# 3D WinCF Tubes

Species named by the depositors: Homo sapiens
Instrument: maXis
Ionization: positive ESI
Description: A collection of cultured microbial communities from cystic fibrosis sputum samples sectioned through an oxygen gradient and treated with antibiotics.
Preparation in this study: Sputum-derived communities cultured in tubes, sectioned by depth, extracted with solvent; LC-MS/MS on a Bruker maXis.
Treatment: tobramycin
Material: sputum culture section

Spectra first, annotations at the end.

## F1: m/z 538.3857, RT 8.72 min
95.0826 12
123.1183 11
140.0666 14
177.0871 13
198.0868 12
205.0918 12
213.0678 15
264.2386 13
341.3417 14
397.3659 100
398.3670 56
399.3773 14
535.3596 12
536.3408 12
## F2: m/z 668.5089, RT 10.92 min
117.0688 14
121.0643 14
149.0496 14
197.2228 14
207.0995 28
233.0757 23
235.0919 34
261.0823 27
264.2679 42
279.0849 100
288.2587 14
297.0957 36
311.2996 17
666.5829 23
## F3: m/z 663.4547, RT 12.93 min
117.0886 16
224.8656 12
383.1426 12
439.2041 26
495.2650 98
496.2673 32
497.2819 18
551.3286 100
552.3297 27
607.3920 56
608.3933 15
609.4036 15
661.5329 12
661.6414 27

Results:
F1 (538.3857): LPE 22:0, C27H56NO7P, [M+H]+; lysophosphatidylethanolamine by its class-specific fragments.
F2 (668.5089): Level 3: HexCer 18:1;O2/14:2 | C38H69NO8 | [M+H]+.
F3 (663.4547): C42H63O4P, [M+H]+: Tris(2,4-di-tert-butylphenyl)phosphate or an isomer (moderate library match). CC(C)(C)c1ccc(OP(=O)(Oc2ccc(C(C)(C)C)cc2C(C)(C)C)Oc2ccc(C(C)(C)C)cc2C(C)(C)C)c(C(C)(C)C)c1
